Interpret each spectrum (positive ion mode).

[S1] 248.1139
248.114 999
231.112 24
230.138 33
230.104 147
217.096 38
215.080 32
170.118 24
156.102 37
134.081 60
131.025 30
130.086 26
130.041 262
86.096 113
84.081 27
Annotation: Ion C11H14N5O2+, likely [M+H]+ of C11H13N5O2; structure open. (p = 0.75). Retention 0.8 min.
Peak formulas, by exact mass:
- 248.114 precursor
- 230.104 C11H12N5O+ (loss of H2O)
- 217.096 C10H11N5O+•
- 215.080 C10H9N5O+•
- 84.081 C5H10N+ (loss of C6H4N4O2)

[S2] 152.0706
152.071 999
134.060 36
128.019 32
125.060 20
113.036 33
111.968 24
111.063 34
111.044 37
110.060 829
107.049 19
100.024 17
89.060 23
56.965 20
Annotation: Best structure, with high confidence: Acetaminophen, CC(=O)Nc1ccc(O)cc1 (C8H9NO2, [M+H]+). Class: Phenols. (p = 0.91). Retention 0.7 min.
Chance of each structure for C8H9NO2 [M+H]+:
- 0.91 Acetaminophen, CC(=O)Nc1ccc(O)cc1
- 0.09 none of these
Peak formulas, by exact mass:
- 152.071 precursor
- 134.060 C8H8NO+ (loss of H2O)
- 111.044 C6H7O2+ (loss of C2H3N)
- 110.060 C6H8NO+ (loss of C2H2O)

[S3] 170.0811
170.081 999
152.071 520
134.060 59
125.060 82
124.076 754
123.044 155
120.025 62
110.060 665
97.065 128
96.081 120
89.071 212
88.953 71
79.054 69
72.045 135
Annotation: Ion C8H12NO3+, likely [M+H]+ of C8H11NO3; structure open. (p = 0.72). Retention 0.7 min.
Peak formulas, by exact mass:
- 170.081 precursor
- 152.071 C8H10NO2+ (loss of H2O)
- 134.060 C8H8NO+ (loss of 2 H2O)
- 125.060 C7H9O2+ (loss of CH3NO)
- 124.076 C7H10NO+ (loss of CH2O2)
- 123.044 C7H7O2+ (loss of CH5NO)
- 110.060 C6H8NO+ (loss of C2H4O2)
- 97.065 C6H9O+ (loss of C2H3NO2)
- 96.081 C6H10N+ (loss of C2H2O3)
- 79.054 C6H7+ (loss of C2H5NO3)
- 72.045 C3H6NO+ (loss of C5H6O2)

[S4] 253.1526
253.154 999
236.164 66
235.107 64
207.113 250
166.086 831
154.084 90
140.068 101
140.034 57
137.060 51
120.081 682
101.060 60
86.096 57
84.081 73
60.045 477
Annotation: Ion C11H22N2NaO3+, likely [M+Na]+ of C11H22N2O3; structure open. Class: Carboxylic acids and derivatives. (p = 0.96). Retention 0.7 min.
Chance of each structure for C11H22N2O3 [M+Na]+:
- 0.05 ValylIsoleucine, CCC(C)C(NC(=O)C(N)C(C)C)C(=O)O
- 0.04 Valylleucine, CC(C)CC(NC(=O)C(N)C(C)C)C(=O)O
- 0.03 H-Ile-Val-OH, CCC(C)C(N)C(=O)NC(C(=O)O)C(C)C
- 0.03 Leucylvaline, CC(C)CC(N)C(=O)NC(C(=O)O)C(C)C
- 0.85 none of these
Peak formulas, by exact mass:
- 253.154 precursor
- 166.086 C9H12NO2+ (loss of C2H10NNaO)
- 154.084 C6H13NNaO2+ (loss of C5H9NO)
- 140.068 C5H11NNaO2+ (loss of C6H11NO)
- 137.060 C8H9O2+ (loss of C3H13N2NaO)
- 120.081 C8H10N+ (loss of C3H12NNaO3)
- 101.060 C5H9O2+ (loss of C6H13N2NaO)
- 86.096 C5H12N+ (loss of C6H10NNaO3)
- 84.081 C5H10N+ (loss of C6H12NNaO3)
- 60.045 C2H6NO+ (loss of C9H16NNaO2)

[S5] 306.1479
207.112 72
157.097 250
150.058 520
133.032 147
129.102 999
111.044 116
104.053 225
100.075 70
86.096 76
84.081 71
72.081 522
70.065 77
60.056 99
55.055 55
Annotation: Ion C12H24N3O4S+, likely [M+H]+ of C12H23N3O4S; structure open. Class: Carboxylic acids and derivatives. (p = 0.98). Retention 0.8 min.
Chance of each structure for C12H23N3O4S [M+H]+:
- 0.23 Val-Gly-Met, CSCCC(NC(=O)CNC(=O)C(N)C(C)C)C(=O)O
- 0.10 Gly-Val-Met, CSCCC(NC(=O)C(NC(=O)CN)C(C)C)C(=O)O
- 0.67 none of these
Peak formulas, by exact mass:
- 207.112 C11H15N2O2+ (loss of CH9NO2S)
- 157.097 C7H13N2O2+ (loss of C5H11NO2S)
- 150.058 C5H12NO2S+ (loss of C7H12N2O2)
- 133.032 C5H9O2S+ (loss of C7H15N3O2)
- 129.102 C6H13N2O+ (loss of C6H11NO3S)
- 111.044 C6H7O2+ (loss of C6H17N3O2S)
- 104.053 C4H10NS+
- 100.075 C5H10NO+
- 86.096 C5H12N+
- 84.081 C5H10N+
- 72.081 C4H10N+
- 70.065 C4H8N+
- 55.055 C4H7+

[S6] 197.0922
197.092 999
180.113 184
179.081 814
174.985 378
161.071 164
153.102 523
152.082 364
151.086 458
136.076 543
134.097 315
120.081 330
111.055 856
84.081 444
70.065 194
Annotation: Ion formula C9H13N2O3+; adduct and structure open. (p = 0.97). Retention 0.8 min.
Peak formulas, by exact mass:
- 197.092 precursor
- 179.081 C9H11N2O2+ (loss of H2O)
- 161.071 C9H9N2O+ (loss of 2 H2O)
- 153.102 C8H13N2O+ (loss of CO2)
- 151.086 C8H11N2O+ (loss of CH2O2)
- 136.076 C8H10NO+ (loss of CH3NO2)
- 120.081 C8H10N+ (loss of CH3NO3)
- 111.055 C5H7N2O+ (loss of C4H6O2)
- 84.081 C5H10N+ (loss of C4H3NO3)
- 70.065 C4H8N+ (loss of C5H5NO3)

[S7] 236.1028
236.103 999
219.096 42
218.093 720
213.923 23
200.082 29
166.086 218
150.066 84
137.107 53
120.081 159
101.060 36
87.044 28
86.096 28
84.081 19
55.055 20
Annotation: Ion C11H14N3O3+, likely [M+H]+ of C11H13N3O3; structure open. Class: Carboxylic acids and derivatives. (p = 0.96). Retention 0.8 min.
Chance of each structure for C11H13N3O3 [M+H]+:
- 0.49 4-[(2-oxo-1,3-dihydrobenzimidazol-5-yl)amino]butanoic acid, O=C(O)CCCNc1ccc2[nH]c(=O)[nH]c2c1
- 0.51 none of these
Peak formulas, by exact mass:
- 236.103 precursor
- 218.093 C11H12N3O2+ (loss of H2O)
- 200.082 C11H10N3O+ (loss of 2 H2O)
- 166.086 C9H12NO2+ (loss of C2H2N2O)
- 150.066 C7H8N3O+ (loss of C4H6O2)
- 137.107 C8H13N2+ (loss of C3HNO3)
- 120.081 C8H10N+ (loss of C3H4N2O3)
- 101.060 C5H9O2+ (loss of C6H5N3O)

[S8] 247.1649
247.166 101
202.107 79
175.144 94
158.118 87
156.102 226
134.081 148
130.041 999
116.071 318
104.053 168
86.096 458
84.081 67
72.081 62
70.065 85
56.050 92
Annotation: Ion formula C11H23N2O4+; adduct and structure open. Class: Carboxylic acids and derivatives. (p = 0.97). Retention 0.7 min.
Peak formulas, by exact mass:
- 247.166 precursor
- 202.107 C9H16NO4+ (loss of C2H7N)
- 175.144 C8H19N2O2+ (loss of C3H4O2)
- 158.118 C8H16NO2+ (loss of C3H7NO2)
- 156.102 C8H14NO2+ (loss of C3H9NO2)
- 134.081 C5H12NO3+ (loss of C6H11NO)
- 130.041 C9H6O+•
- 116.071 C5H10NO2+ (loss of C6H13NO2)
- 86.096 C5H12N+ (loss of C6H11NO4)
- 84.081 C5H10N+ (loss of C6H13NO4)
- 72.081 C4H10N+ (loss of C7H13NO4)
- 70.065 C4H8N+ (loss of C7H15NO4)
- 56.050 C3H6N+ (loss of C8H17NO4)

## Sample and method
Organism: Homo sapiens
Acquired on: Q Exactive
Study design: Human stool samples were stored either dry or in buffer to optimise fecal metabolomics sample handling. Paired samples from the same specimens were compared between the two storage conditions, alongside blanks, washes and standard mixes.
Method: C18 RP UHPLC positive, Q Exactive
Material: stool
Treatment: stored dry (no buffer)
Study: Neurogerm Core buffer-stored samples.
Tags: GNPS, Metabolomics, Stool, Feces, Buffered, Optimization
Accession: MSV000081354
